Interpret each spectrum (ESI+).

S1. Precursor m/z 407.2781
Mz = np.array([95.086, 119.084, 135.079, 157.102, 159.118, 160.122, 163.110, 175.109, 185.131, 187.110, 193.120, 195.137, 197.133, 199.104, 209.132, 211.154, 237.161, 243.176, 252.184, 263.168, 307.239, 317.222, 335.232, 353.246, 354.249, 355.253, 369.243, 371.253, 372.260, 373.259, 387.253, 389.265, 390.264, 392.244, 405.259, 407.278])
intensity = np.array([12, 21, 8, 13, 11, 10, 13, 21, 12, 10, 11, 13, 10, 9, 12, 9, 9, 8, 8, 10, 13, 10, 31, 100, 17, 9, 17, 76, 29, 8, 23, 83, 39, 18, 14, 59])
label = ["C7H11+", "C9H11+", "C9H11O+", "", "C12H15+", "", "C11H15O+", "C12H15O+", "C14H17+", "C13H15O+", "C12H17O2+", "C12H19O2+", "C15H17+", "", "C16H17+", "", "", "C17H23O+", "", "", "C23H31+", "C24H29+ (loss of H10O5)", "C24H31O+ (loss of H8O4)", "C24H33O2+ (loss of 3 H2O)", "", "", "", "C24H35O3+ (loss of 2 H2O)", "", "", "", "C24H37O4+ (loss of H2O)", "", "", "", "C24H39O5+ precursor"]
-> The ion is C24H39O5+. Class: Steroids and steroid derivatives. Elutes at 4.8 min.

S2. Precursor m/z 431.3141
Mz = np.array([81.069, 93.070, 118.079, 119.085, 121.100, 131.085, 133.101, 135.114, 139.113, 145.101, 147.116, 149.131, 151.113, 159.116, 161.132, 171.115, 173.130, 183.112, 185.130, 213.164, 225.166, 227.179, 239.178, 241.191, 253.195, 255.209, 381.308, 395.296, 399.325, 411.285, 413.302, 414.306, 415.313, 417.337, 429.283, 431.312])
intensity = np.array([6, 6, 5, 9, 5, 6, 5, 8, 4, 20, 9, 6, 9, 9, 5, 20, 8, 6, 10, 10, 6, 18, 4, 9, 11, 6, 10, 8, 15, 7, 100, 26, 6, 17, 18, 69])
label = ["C6H9+", "C7H9+", "", "C9H11+", "C9H13+", "C10H11+", "C10H13+", "", "", "C11H13+", "C11H15+", "C11H17+", "", "C12H15+", "C12H17+", "C13H15+", "C13H17+", "", "C14H17+", "C16H21+", "", "C17H23+", "C18H23+", "C18H25+", "C19H25+", "C19H27+", "", "C27H39O2+ (loss of 2 H2O)", "", "", "C27H41O3+ (loss of H2O)", "", "", "", "", "C27H43O4+ precursor"]
-> Ion formula probably C27H43O4+. Elutes at 4.9 min.

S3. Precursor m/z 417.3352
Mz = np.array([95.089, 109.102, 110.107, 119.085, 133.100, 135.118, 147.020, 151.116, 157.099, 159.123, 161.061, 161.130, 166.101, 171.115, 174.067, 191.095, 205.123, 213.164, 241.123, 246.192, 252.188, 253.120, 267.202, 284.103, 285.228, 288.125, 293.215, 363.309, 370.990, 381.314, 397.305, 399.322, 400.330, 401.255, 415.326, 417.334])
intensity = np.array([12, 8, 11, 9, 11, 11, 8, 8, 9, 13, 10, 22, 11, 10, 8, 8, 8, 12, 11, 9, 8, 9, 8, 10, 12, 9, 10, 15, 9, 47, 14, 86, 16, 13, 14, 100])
label = ["", "C8H13+", "", "C9H11+", "C10H13+", "C10H15+", "", "", "C12H13+", "", "", "C12H17+", "", "C13H15+", "", "", "C13H17O2+", "C16H21+", "", "", "", "", "", "", "", "", "", "", "", "C27H41O+ (loss of 2 H2O)", "", "C27H43O2+ (loss of H2O)", "", "", "", "C27H45O3+ precursor"]
-> The ion is C27H45O3+. Class: Steroids and steroid derivatives. Elutes at 4.9 min.
Possible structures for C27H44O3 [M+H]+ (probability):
0.25 Calcitriol, C=C1C(=CC=C2CCCC3(C)C2CCC3C(C)CCCC(C)(C)O)CC(O)CC1O
0.21 Secalciferol, C=C1CCC(O)CC1=CC=C1CCCC2(C)C1CCC2C(C)CCC(O)C(C)(C)O
0.16 Tacalcitol, C=C1C(=CC=C2CCCC3(C)C2CCC3C(C)CCC(O)C(C)C)CC(O)CC1O
0.38 none of these

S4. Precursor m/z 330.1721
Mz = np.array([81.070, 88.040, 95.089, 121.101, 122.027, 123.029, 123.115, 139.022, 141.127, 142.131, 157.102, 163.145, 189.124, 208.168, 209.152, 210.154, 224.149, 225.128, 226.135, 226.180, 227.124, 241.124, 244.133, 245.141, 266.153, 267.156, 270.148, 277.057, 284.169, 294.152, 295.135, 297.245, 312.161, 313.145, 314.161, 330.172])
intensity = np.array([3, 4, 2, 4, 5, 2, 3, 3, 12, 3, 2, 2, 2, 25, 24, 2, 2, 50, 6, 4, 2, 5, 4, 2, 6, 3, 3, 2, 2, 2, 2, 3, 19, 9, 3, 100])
label = ["C6H9+", "C3H6NO2+", "", "C9H13+", "C3H8NO2S+", "", "C9H15+", "", "C9H17O+", "", "", "C12H19+", "", "C13H22NO+", "C13H21O2+", "", "", "", "", "C13H24NO2+", "", "C13H21O2S+ (loss of C3H7NO2)", "", "", "", "", "C14H24NO2S+ (loss of C2H4O2)", "", "C15H26NO2S+ (loss of CH2O2)", "", "", "", "C16H26NO3S+ (loss of H2O)", "C16H25O4S+ (loss of NH3)", "", "C16H28NO4S+ precursor"]
-> Likely formula C16H27NO4S ([M+H]+, ion C16H28NO4S+). Class: Carboxylic acids and derivatives. Elutes at 4.9 min.

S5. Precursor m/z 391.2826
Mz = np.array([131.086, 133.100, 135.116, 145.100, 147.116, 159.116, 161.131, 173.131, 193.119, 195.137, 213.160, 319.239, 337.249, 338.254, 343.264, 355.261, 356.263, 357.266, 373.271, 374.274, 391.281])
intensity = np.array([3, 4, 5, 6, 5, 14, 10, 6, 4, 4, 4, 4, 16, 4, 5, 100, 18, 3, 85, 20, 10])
label = ["", "C10H13+", "C10H15+", "C11H13+", "C11H15+", "C12H15+", "C12H17+", "C13H17+", "", "", "C16H21+", "", "C24H33O+ (loss of 3 H2O)", "", "C23H35O2+ (loss of CH4O2)", "C24H35O2+ (loss of 2 H2O)", "", "", "C24H37O3+ (loss of H2O)", "", "C24H39O4+ precursor"]
-> The ion is C24H39O4+. Class: Steroids and steroid derivatives. Elutes at 5.0 min.

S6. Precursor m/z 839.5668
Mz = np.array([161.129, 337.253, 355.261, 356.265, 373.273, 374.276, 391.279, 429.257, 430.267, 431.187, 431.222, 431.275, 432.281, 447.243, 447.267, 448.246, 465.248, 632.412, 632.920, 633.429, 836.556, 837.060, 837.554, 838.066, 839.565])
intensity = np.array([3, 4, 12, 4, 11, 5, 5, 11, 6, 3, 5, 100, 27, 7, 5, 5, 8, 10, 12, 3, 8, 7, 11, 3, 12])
label = ["", "C24H33O+", "", "", "", "", "", "", "", "", "", "", "", "", "", "", "", "", "", "", "", "", "", "", "C48H80NaO10+ precursor"]
-> The ion is C48H80NaO10+. Class: Steroids and steroid derivatives. Elutes at 5.1 min.

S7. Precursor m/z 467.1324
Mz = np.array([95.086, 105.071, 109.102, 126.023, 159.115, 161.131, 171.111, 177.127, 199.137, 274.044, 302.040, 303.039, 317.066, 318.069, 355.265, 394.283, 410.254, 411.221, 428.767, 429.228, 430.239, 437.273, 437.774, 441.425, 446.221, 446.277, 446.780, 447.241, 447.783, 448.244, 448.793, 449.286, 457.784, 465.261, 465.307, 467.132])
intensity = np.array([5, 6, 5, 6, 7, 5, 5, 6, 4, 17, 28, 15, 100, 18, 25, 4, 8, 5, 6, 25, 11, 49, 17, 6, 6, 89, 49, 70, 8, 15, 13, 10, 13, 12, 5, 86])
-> No confident match or formula. Elutes at 5.3 min.

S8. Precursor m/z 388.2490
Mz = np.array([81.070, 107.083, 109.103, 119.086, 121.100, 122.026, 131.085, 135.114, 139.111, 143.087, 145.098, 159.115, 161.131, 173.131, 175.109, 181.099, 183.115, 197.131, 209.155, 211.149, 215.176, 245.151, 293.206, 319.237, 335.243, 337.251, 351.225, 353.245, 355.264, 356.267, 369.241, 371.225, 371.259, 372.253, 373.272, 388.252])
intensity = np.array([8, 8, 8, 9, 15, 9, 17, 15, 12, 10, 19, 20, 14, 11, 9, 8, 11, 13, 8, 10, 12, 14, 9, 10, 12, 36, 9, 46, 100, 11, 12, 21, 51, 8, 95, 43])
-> Not annotated. Elutes at 5.4 min.

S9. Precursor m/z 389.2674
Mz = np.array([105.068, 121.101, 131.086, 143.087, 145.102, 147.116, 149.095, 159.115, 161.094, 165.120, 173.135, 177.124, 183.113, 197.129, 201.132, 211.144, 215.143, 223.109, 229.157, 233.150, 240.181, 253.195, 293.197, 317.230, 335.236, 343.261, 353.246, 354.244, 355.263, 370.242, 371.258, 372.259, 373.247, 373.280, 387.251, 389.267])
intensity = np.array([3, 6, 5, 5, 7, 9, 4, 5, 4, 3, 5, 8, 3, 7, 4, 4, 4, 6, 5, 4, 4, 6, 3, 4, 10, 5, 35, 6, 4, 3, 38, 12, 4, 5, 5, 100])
label = ["C8H9+", "C9H13+", "C10H11+", "", "C11H13+", "C11H15+", "C10H13O+", "C12H15+", "C11H13O+", "", "", "", "", "C15H17+", "", "", "C15H19O+", "", "C16H21O+", "C15H21O2+", "", "C19H25+", "", "", "C24H31O+ (loss of 3 H2O)", "C23H35O2+ (loss of CH2O2)", "C24H33O2+ (loss of 2 H2O)", "", "", "", "C24H35O3+ (loss of H2O)", "", "", "", "", "C24H37O4+ precursor"]
-> The ion is C24H37O4+. Class: Steroids and steroid derivatives. Elutes at 5.4 min.
Possible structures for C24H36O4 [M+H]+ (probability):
0.10 3,12-Diketocholanic acid, CC(CCC(=O)O)C1CCC2C3CCC4CC(=O)CCC4(C)C3CC(=O)C12C
0.03 3,7-Diketocholanic acid, CC(CCC(=O)O)C1CCC2C3C(=O)CC4CC(=O)CCC4(C)C3CCC12C
0.87 none of these

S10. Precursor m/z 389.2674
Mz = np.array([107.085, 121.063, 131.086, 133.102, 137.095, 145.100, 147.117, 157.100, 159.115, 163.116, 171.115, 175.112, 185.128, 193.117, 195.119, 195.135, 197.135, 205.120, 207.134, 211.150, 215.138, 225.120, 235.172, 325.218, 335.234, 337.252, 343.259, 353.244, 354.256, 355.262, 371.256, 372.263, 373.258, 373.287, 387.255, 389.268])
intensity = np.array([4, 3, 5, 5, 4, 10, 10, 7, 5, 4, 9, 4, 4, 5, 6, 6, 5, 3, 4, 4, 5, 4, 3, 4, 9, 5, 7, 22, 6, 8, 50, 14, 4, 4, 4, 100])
label = ["C8H11+", "C8H9O+", "C10H11+", "C10H13+", "C9H13O+", "C11H13+", "C11H15+", "C12H13+", "C12H15+", "", "C13H15+", "C12H15O+", "", "", "", "C12H19O2+", "", "C13H17O2+", "", "", "", "", "", "C22H29O2+ (loss of C2H8O2)", "C24H31O+ (loss of 3 H2O)", "", "C23H35O2+ (loss of CH2O2)", "C24H33O2+ (loss of 2 H2O)", "", "", "C24H35O3+ (loss of H2O)", "", "", "", "", "C24H37O4+ precursor"]
-> The ion is C24H37O4+. Class: Steroids and steroid derivatives. Possibly formed in the source. Elutes at 5.5 min.

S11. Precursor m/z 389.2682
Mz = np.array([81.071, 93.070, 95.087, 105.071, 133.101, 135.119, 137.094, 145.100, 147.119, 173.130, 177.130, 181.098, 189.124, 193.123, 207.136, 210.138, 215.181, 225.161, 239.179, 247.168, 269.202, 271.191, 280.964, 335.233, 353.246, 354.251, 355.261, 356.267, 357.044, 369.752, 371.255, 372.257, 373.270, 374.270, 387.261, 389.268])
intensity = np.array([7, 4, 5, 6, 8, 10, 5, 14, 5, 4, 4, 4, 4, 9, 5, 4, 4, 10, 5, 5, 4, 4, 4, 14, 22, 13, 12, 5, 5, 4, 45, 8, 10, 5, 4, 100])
label = ["C6H9+", "C7H9+", "", "C8H9+", "C10H13+", "", "C9H13O+", "C11H13+", "", "C13H17+", "", "C14H13+", "", "C12H17O2+", "C13H19O2+", "", "C16H23+", "C17H21+", "C18H23+", "C16H23O2+", "", "C15H27O4+", "", "C24H31O+ (loss of 3 H2O)", "C24H33O2+ (loss of 2 H2O)", "", "", "", "", "", "C24H35O3+ (loss of H2O)", "", "", "", "", ""]
-> The ion is C24H37O4+. Class: Steroids and steroid derivatives. Possibly formed in the source. Elutes at 5.5 min.

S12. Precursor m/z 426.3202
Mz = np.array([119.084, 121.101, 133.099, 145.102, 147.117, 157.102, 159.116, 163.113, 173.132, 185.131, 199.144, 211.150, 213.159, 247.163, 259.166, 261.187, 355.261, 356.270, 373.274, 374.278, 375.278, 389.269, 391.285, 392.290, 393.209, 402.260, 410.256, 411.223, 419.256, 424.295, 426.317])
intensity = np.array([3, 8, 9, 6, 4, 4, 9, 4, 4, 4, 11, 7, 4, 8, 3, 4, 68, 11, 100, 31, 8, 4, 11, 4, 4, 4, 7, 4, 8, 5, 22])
label = ["C9H11+", "C9H13+", "C10H13+", "", "C11H15+", "C12H13+", "C12H15+", "", "C13H17+", "C14H17+", "", "", "", "", "", "", "C24H35O2+ (loss of H9NO3)", "", "C24H37O3+ (loss of 2 H2O + NH3)", "", "", "", "C24H39O4+ (loss of H2O + NH3)", "", "", "", "", "", "", "", "C24H44NO5+ precursor"]
-> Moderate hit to cholic acid, CC(CCC(=O)O)C1CCC2C3C(O)CC4CC(O)CCC4(C)C3CC(O)C12C; C24H40O5 as [M+NH4]+. The formula is firmer than the structure. Elutes at 5.5 min.

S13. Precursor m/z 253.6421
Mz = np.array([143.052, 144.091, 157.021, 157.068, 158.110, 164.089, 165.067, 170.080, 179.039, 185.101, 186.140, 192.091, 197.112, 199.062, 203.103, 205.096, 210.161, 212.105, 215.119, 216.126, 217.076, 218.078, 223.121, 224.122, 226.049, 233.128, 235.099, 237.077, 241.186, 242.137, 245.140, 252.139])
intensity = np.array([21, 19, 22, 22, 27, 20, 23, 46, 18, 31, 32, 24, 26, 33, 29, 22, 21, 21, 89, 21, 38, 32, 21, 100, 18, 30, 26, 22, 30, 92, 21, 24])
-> Unassigned. Elutes at 5.5 min.

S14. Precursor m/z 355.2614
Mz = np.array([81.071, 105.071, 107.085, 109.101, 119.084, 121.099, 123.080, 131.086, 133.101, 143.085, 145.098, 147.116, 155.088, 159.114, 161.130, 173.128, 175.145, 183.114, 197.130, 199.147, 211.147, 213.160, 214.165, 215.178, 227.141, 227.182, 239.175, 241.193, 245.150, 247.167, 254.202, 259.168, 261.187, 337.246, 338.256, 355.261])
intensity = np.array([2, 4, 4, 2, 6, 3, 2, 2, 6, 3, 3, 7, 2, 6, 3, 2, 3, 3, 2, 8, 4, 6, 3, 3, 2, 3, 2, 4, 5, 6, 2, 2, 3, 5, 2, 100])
label = ["", "", "C8H11+", "C8H13+", "C9H11+", "", "C8H11O+", "C10H11+", "C10H13+", "C11H11+", "", "C11H15+", "", "C12H15+", "C12H17+", "", "", "", "C15H17+", "C15H19+", "C16H19+", "", "", "C16H23+", "C16H19O+", "", "", "C18H25+", "C16H21O2+", "C16H23O2+", "", "C17H23O2+ (loss of C7H12)", "", "", "", "C24H35O2+ precursor"]
-> The ion is C24H35O2+. Class: Steroids and steroid derivatives. Elutes at 5.6 min.

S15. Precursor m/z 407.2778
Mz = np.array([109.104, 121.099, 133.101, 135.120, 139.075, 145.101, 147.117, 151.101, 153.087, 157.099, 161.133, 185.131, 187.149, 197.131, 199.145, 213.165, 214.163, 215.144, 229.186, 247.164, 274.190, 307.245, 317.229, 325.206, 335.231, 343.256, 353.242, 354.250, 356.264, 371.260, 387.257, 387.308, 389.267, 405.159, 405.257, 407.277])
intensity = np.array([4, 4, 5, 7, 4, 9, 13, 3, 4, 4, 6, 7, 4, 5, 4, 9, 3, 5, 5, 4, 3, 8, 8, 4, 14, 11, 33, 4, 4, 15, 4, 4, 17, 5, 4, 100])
label = ["", "C9H13+", "C10H13+", "", "C8H11O2+", "C11H13+", "C11H15+", "", "", "C12H13+", "C12H17+", "C14H17+", "C14H19+", "C15H17+", "", "", "", "C15H19O+", "", "", "", "C16H35O5+", "C17H33O5+ (loss of C7H6)", "", "", "", "C24H33O2+ (loss of 3 H2O)", "", "", "C24H35O3+ (loss of 2 H2O)", "", "", "C24H37O4+ (loss of H2O)", "", "", "C24H39O5+ precursor"]
-> The ion is C24H39O5+. Class: Steroids and steroid derivatives. Elutes at 5.6 min.
Possible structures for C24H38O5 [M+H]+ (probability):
0.07 3-alpha-7-beta-12-keto, CC(CCC(=O)O)C1CCC2C3C(O)CC4CC(O)CCC4(C)C3CC(=O)C12C
0.04 CC(CCC(=O)O)C1CCC2C3C(CCC12C)C1(C)CCC(O)CC1(O)C3C=O
0.03 CC(CCC(=O)O)C1CCC2C(CC=O)C(C3(C)CCC(O)CC3=O)CCC12C
0.03 7-Ketodeoxycholic acid, CC(CCC(=O)O)C1CCC2C3C(=O)CC4CC(O)CCC4(C)C3CC(O)C12C
0.83 none of these

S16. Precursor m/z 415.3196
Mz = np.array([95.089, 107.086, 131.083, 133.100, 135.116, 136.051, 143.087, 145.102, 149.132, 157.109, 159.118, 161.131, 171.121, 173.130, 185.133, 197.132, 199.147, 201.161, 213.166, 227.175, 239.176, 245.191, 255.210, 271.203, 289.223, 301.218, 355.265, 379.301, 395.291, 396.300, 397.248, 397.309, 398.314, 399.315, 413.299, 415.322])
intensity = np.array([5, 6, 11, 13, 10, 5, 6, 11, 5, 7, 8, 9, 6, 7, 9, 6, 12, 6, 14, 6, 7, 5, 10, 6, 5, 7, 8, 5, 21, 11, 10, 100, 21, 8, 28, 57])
label = ["", "C8H11+", "", "C10H13+", "C10H15+", "", "", "C11H13+", "C11H17+", "", "", "C12H17+", "", "C13H17+", "C14H17+", "C15H17+", "C15H19+", "C15H21+", "", "", "C18H23+", "C17H25O+", "C19H27+", "C19H27O+", "", "", "C24H35O2+ (loss of C3H8O)", "C27H39O+ (loss of 2 H2O)", "", "", "", "C27H41O2+ (loss of H2O)", "", "", "", "C27H43O3+ precursor"]
-> The ion is C27H43O3+. Class: Steroids and steroid derivatives. Elutes at 5.7 min.

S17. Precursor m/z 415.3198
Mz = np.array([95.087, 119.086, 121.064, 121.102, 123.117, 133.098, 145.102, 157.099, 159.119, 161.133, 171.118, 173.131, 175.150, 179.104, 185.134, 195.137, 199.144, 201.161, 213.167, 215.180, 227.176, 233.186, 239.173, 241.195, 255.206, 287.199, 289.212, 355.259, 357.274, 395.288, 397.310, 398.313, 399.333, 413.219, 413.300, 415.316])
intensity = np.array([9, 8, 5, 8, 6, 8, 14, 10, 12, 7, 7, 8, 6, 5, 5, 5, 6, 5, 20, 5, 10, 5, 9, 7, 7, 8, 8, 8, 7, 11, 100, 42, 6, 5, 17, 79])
label = ["", "C9H11+", "C8H9O+", "", "C9H15+", "", "C11H13+", "C12H13+", "", "C12H17+", "", "C13H17+", "", "C11H15O2+", "", "C12H19O2+", "", "C15H21+", "", "C16H23+", "C17H23+", "", "", "C18H25+", "", "C19H27O2+", "C19H29O2+", "C24H35O2+ (loss of C3H8O)", "C24H37O2+ (loss of C3H6O)", "", "C27H41O2+ (loss of H2O)", "", "", "", "", "C27H43O3+ precursor"]
-> The ion is C27H43O3+. Class: Steroids and steroid derivatives. Elutes at 5.7 min.

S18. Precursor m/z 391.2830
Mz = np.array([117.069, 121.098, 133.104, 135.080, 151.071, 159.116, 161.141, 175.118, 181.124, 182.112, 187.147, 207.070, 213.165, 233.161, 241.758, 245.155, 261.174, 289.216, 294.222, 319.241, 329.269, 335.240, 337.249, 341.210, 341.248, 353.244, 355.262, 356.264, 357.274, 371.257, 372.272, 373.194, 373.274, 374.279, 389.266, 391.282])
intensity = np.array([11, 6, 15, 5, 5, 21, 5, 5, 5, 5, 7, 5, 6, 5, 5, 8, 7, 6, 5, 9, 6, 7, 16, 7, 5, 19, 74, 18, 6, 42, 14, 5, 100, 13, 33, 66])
label = ["C9H9+", "", "", "C9H11O+", "", "C12H15+", "", "", "", "", "C14H19+", "", "C16H21+", "", "", "C16H21O2+", "", "C19H29O2+", "", "C24H31+ (loss of H8O4)", "", "", "C24H33O+ (loss of 3 H2O)", "", "C23H33O2+ (loss of CH6O2)", "", "C24H35O2+ (loss of 2 H2O)", "", "", "", "", "", "C24H37O3+ (loss of H2O)", "", "", "C24H39O4+ precursor"]
-> The ion is C24H39O4+. Class: Steroids and steroid derivatives. Elutes at 6.0 min.

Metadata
Organism: Mus musculus
Acquired on: maXis
Method: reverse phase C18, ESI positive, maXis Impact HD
Antibiotics: none
Time: 5 months
Material: feces
Treatment: high-fat diet
Extract: ethanol-water (9:1)
Strain: FVB
Health: FVB, NASH driven HCC
Project: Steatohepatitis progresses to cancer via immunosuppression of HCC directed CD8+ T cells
